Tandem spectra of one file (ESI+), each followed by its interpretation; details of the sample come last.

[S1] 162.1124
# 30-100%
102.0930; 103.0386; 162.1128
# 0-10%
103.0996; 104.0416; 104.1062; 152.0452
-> The ion is C7H16NO3+. Likely class: Organonitrogen compounds. Estimated probability 1.00. Eluted at 14 s.
Peak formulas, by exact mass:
  m/z 103.0386 C4H7O3+
  m/z 104.1062 C5H14NO+
  m/z 162.1128 precursor

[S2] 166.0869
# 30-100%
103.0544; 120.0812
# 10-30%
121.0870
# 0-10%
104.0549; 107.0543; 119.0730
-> C9H11NO2, seen as [M+H]+; assigned to Phenylalanine, NC(Cc1ccccc1)C(=O)O. Likely class: Carboxylic acids and derivatives. Estimated probability 0.91. Eluted at 32 s.
Peak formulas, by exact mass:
  m/z 103.0544 C8H7+
  m/z 120.0812 C8H10N+ phenylalanine immonium
Possible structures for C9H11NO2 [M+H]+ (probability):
  Phenylalanine, NC(Cc1ccccc1)C(=O)O: 0.91
  none of these: 0.09

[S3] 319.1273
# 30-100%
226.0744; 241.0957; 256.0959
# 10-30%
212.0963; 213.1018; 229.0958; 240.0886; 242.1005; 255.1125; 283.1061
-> Likely formula C16H18N2O5 ([M+H]+, ion C16H19N2O5+). Estimated probability 0.94. Eluted at 197 s.
Peak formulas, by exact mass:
  m/z 213.1018 C13H13N2O+
  m/z 226.0744 C13H10N2O2+•
  m/z 229.0958 C13H13N2O2+
  m/z 240.0886 C14H12N2O2+•
  m/z 241.0957 C14H13N2O2+
  m/z 255.1125 C15H15N2O2+
  m/z 256.0959 C15H14NO3+
  m/z 283.1061 C16H15N2O3+
Possible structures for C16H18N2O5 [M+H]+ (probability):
  C=CC1=C(C)C(O)(C=C2NC(=O)C(CCC(=O)O)=C2C)NC1=O: 0.10
  C=CC1=C(C)C(=O)NC1(O)C=C1NC(=O)C(CCC(=O)O)=C1C: 0.08
  C=CC1=C(C)C(=O)NC1=CC1(O)NC(=O)C(CCC(=O)O)=C1C: 0.05
  none of these: 0.77

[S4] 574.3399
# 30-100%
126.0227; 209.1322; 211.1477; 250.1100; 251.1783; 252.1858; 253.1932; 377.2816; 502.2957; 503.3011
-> Likely formula C29H51NO8S ([M+H]+, ion C29H52NO8S+). Likely class: Steroids and steroid derivatives. Estimated probability 0.97. Eluted at 248 s.
Peak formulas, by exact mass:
  m/z 126.0227 C2H8NO3S+
  m/z 209.1322 C16H17+
  m/z 211.1477 C16H19+
  m/z 250.1100 C10H20NO4S+
  m/z 251.1783 C19H23+
  m/z 252.1858 C19H24+•
  m/z 377.2816 C27H37O+

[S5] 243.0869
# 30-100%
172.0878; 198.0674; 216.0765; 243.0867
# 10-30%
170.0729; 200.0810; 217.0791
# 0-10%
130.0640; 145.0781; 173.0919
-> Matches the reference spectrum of lumichrome. Formula C12H10N4O2, ion [M+H]+, structure Cc1cc2nc3[nH]c(=O)[nH]c(=O)c3nc2cc1C. Class: Pteridines and derivatives. Eluted at 204 s.
Peak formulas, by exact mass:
  m/z 130.0640 C9H8N+
  m/z 172.0878 C10H10N3+
  m/z 198.0674 C11H8N3O+
  m/z 200.0810 C11H10N3O+
  m/z 216.0765 C11H10N3O2+
  m/z 243.0867 precursor

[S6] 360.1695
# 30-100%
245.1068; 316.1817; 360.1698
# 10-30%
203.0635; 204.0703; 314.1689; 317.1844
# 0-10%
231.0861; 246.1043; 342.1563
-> C19H22FN3O3, [M+H]+: Enrofloxacin or an isomer (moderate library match). CCN1CCN(c2cc3c(cc2F)c(=O)c(C(=O)O)cn3C2CC2)CC1 Ambiguous: Grepafloxacin (Cc1c(F)c(N2CCNC(C)C2)cc2c1c(=O)c(C(=O)O)cn2C1CC1) fits too. Compound class: Organoheterocyclic compounds / Quinolines and derivatives. Eluted at 175 s.
Peak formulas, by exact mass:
  m/z 204.0703 C11H9FN2O+•
  m/z 316.1817 C18H23FN3O+
  m/z 360.1698 precursor

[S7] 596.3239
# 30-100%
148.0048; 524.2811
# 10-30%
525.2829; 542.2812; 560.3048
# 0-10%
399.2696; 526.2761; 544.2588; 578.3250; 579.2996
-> Likely formula C29H51NO8S ([M+Na]+, ion C29H51NNaO8S+). Likely class: Steroids and steroid derivatives. Estimated probability 0.93. Eluted at 249 s.
Peak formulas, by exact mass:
  m/z 148.0048 C2H7NNaO3S+
  m/z 579.2996 C29H48NaO8S+

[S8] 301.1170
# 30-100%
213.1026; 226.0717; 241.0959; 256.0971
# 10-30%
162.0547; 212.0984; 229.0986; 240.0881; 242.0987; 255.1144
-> The ion is C16H17N2O4+. Estimated probability 1.00. Eluted at 198 s.
Peak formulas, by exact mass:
  m/z 162.0547 C9H8NO2+
  m/z 213.1026 C13H13N2O+
  m/z 229.0986 C13H13N2O2+
  m/z 240.0881 C14H12N2O2+•
  m/z 241.0959 C14H13N2O2+
  m/z 255.1144 C15H15N2O2+
  m/z 256.0971 C15H14NO3+

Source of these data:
Source given for the study: animalia
Mass spectrometer: maXis
Preparation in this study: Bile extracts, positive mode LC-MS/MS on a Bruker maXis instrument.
Material: bile
Method: positive mode LC-MS/MS, maXis
Study: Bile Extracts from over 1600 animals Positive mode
